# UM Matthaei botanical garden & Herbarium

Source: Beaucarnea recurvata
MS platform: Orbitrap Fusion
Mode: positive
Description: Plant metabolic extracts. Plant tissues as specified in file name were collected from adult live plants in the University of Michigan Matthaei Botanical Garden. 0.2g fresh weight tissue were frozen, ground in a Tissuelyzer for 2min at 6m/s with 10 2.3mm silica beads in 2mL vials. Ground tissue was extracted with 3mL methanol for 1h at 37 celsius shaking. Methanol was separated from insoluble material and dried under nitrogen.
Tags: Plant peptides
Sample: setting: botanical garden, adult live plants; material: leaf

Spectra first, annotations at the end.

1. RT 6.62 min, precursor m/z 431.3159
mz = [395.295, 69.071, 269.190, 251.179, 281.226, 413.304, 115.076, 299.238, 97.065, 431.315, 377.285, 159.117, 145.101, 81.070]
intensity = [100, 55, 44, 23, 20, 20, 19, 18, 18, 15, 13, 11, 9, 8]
label = ["C27H39O2+ (loss of 2 H2O)", "C5H9+", "C19H25O+", "", "C21H29+", "C27H41O3+ (loss of H2O)", "C6H11O2+", "C21H31O+", "C6H9O+", "precursor", "C27H37O+ (loss of 3 H2O)", "C12H15+", "C11H13+", "C6H9+"]
2. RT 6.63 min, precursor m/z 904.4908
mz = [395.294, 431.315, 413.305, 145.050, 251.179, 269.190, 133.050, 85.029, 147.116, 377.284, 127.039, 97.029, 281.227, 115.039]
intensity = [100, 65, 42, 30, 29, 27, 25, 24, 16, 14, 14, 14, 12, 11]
label = ["C27H39O2+", "C27H43O4+", "C27H41O3+", "C6H9O4+", "C19H23+", "C19H25O+", "C5H9O4+", "C4H5O2+", "C11H15+", "C27H37O+", "C6H7O3+", "C5H5O2+", "C21H29+", "C5H7O3+"]
3. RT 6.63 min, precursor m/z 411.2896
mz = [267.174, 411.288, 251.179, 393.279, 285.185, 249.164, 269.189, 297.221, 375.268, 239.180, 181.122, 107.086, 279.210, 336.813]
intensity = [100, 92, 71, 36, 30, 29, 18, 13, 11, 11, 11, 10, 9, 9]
label = ["C19H23O+", "precursor", "C19H23+", "C27H37O2+ (loss of H2O)", "C19H25O2+", "C19H21+", "C19H25O+", "C21H29O+", "C27H35O+ (loss of 2 H2O)", "C18H23+", "C11H17O2+", "C8H11+", "C21H27+", ""]
4. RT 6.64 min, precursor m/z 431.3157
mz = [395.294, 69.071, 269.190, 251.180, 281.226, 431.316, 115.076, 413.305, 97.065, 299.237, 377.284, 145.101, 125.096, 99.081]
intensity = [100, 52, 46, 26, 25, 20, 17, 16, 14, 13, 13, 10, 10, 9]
label = ["C27H39O2+ (loss of 2 H2O)", "C5H9+", "C19H25O+", "", "C21H29+", "precursor", "C6H11O2+", "C27H41O3+ (loss of H2O)", "C6H9O+", "C21H31O+", "C27H37O+ (loss of 3 H2O)", "C11H13+", "C8H13O+", "C6H11O+"]
5. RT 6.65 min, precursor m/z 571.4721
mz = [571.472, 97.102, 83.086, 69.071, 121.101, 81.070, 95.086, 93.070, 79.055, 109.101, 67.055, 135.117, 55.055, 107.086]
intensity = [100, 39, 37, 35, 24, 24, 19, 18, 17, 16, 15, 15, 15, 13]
label = ["precursor", "C7H13+", "C6H11+", "C5H9+", "C9H13+", "C6H9+", "C7H11+", "C7H9+", "C6H7+", "C8H13+", "C5H7+", "C10H15+", "C4H7+", "C8H11+"]
6. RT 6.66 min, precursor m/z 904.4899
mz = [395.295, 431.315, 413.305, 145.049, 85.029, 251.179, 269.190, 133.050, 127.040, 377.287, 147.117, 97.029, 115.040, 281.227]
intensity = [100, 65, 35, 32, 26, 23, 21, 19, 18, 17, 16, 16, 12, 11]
label = ["C27H39O2+", "C27H43O4+", "C27H41O3+", "C6H9O4+", "C4H5O2+", "C19H23+", "C19H25O+", "C5H9O4+", "C6H7O3+", "", "C11H15+", "C5H5O2+", "C5H7O3+", "C21H29+"]
7. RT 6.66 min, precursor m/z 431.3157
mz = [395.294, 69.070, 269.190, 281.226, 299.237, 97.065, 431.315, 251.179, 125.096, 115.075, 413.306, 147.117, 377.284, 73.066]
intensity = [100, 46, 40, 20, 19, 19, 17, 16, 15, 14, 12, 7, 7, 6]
label = ["C27H39O2+ (loss of 2 H2O)", "C5H9+", "C19H25O+", "C21H29+", "C21H31O+", "C6H9O+", "precursor", "", "C8H13O+", "C6H11O2+", "C27H41O3+ (loss of H2O)", "C11H15+", "C27H37O+ (loss of 3 H2O)", "C4H9O+"]
8. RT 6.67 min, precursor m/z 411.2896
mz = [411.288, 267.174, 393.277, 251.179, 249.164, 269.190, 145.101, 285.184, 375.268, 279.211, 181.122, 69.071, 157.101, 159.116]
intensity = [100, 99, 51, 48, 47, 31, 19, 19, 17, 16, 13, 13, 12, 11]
label = ["precursor", "C19H23O+", "C27H37O2+ (loss of H2O)", "C19H23+", "C19H21+", "C19H25O+", "C11H13+", "C19H25O2+", "C27H35O+ (loss of 2 H2O)", "C21H27+", "C11H17O2+", "C5H9+", "C12H13+", "C12H15+"]
9. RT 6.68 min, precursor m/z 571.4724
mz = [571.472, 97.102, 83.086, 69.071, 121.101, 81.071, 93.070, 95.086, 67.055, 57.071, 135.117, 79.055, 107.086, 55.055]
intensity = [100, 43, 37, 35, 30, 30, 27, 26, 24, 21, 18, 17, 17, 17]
label = ["precursor", "C7H13+", "C6H11+", "C5H9+", "C9H13+", "C6H9+", "C7H9+", "C7H11+", "C5H7+", "C4H9+", "C10H15+", "C6H7+", "C8H11+", "C4H7+"]
10. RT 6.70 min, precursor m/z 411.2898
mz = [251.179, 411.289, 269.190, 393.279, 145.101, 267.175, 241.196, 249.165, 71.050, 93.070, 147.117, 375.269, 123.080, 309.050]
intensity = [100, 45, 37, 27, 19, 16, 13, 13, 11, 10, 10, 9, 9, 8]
label = ["C19H23+", "precursor", "C19H25O+", "C27H37O2+ (loss of H2O)", "C11H13+", "C19H23O+", "C18H25+", "C19H21+", "C4H7O+", "C7H9+", "C11H15+", "C27H35O+ (loss of 2 H2O)", "C8H11O+", ""]
11. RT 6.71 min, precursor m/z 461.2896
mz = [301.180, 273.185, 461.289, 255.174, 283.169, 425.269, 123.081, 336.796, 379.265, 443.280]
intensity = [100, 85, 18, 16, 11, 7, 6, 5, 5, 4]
label = ["C19H25O3+", "C18H25O2+", "precursor", "C18H23O+", "C19H23O2+", "C27H37O4+ (loss of 2 H2O)", "C8H11O+", "", "C26H35O2+ (loss of CH6O4)", "C27H39O5+ (loss of H2O)"]
12. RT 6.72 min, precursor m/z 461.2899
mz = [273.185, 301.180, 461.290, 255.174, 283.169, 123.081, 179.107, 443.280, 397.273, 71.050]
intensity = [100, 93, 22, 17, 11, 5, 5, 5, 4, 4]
label = ["C18H25O2+", "C19H25O3+", "precursor", "C18H23O+", "C19H23O2+", "C8H11O+", "C11H15O2+", "C27H39O5+ (loss of H2O)", "C26H37O3+ (loss of CH2O2 + H2O)", "C4H7O+"]
13. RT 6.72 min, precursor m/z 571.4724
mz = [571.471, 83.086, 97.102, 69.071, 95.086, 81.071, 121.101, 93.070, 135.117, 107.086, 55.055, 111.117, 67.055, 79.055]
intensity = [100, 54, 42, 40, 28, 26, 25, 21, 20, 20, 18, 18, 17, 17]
label = ["precursor", "C6H11+", "C7H13+", "C5H9+", "C7H11+", "C6H9+", "C9H13+", "C7H9+", "C10H15+", "C8H11+", "C4H7+", "C8H15+", "C5H7+", "C6H7+"]
14. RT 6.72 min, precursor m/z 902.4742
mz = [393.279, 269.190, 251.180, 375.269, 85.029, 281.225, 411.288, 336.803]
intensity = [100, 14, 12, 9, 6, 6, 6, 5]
label = ["C27H37O2+", "C19H25O+", "C19H23+", "C27H35O+", "C4H5O2+", "C21H29+", "C27H39O3+", ""]
15. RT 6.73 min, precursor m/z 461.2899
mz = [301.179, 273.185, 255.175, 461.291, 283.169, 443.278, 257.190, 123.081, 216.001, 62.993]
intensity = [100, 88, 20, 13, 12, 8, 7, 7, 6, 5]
label = ["C19H25O3+", "C18H25O2+", "C18H23O+", "precursor", "C19H23O2+", "C27H39O5+ (loss of H2O)", "C18H25O+", "C8H11O+", "", ""]
16. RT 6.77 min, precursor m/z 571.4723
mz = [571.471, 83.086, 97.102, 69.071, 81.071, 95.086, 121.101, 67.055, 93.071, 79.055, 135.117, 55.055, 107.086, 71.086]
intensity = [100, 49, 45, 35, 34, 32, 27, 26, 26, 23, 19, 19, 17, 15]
label = ["precursor", "C6H11+", "C7H13+", "C5H9+", "C6H9+", "C7H11+", "C9H13+", "C5H7+", "C7H9+", "C6H7+", "C10H15+", "C4H7+", "C8H11+", "C5H11+"]
17. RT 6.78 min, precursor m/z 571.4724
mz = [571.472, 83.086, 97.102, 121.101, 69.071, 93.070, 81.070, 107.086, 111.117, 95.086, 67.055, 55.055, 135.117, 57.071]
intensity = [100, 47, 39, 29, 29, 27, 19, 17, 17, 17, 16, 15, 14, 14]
label = ["precursor", "C6H11+", "C7H13+", "C9H13+", "C5H9+", "C7H9+", "C6H9+", "C8H11+", "C8H15+", "C7H11+", "C5H7+", "C4H7+", "C10H15+", "C4H9+"]
18. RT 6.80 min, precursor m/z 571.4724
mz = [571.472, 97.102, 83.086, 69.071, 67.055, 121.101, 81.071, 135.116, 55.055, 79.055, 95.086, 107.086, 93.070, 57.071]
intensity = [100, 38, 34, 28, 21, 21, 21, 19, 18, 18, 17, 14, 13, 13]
label = ["precursor", "C7H13+", "C6H11+", "C5H9+", "C5H7+", "C9H13+", "C6H9+", "C10H15+", "C4H7+", "C6H7+", "C7H11+", "C8H11+", "C7H9+", "C4H9+"]
19. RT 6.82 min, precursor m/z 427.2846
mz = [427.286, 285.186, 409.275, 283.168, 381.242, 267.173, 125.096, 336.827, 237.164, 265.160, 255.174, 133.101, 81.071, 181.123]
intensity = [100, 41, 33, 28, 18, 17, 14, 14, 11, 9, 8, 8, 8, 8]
label = ["precursor", "C19H25O2+", "C27H37O3+ (loss of H2O)", "C19H23O2+", "C25H33O3+ (loss of C2H6O)", "C19H23O+", "C8H13O+", "", "C18H21+", "", "C18H23O+", "C10H13+", "C6H9+", "C11H17O2+"]
20. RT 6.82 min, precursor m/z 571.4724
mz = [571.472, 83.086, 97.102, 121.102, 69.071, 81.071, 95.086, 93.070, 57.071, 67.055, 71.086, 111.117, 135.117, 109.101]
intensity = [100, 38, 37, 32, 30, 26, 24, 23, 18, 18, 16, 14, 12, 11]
label = ["precursor", "C6H11+", "C7H13+", "C9H13+", "C5H9+", "C6H9+", "C7H11+", "C7H9+", "C4H9+", "C5H7+", "C5H11+", "C8H15+", "C10H15+", "C8H13+"]

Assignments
1 (431.3159): The ion is C27H43O4+.
2 (904.4908): Ion C44H74NO18+, likely [M+NH4]+ of C44H70O18; structure open.
3 (411.2896): The ion is C27H39O3+.
4 (431.3157): The ion is C27H43O4+.
5 (571.4721): The ion is C37H63O4+.
6 (904.4899): Ion C44H74NO18+, likely [M+NH4]+ of C44H70O18; structure open. Class: Steroids and steroid derivatives.
7 (431.3157): The ion is C27H43O4+.
8 (411.2896): The ion is C27H39O3+. May be an in-source fragment.
9 (571.4724): The ion is C37H63O4+. Class: Glycerolipids.
10 (411.2898): The ion is C27H39O3+. May be an in-source fragment.
11 (461.2896): The ion is C27H41O6+.
12 (461.2899): The ion is C27H41O6+.
13 (571.4724): The ion is C37H63O4+.
14 (902.4742): Ion C44H72NO18+, likely [M+NH4]+ of C44H68O18; structure open.
15 (461.2899): The ion is C27H41O6+.
16 (571.4723): The ion is C37H63O4+.
17 (571.4724): The ion is C37H63O4+.
18 (571.4724): The ion is C37H63O4+.
19 (427.2846): The ion is C27H39O4+.
20 (571.4724): The ion is C37H63O4+. Class: Glycerolipids.
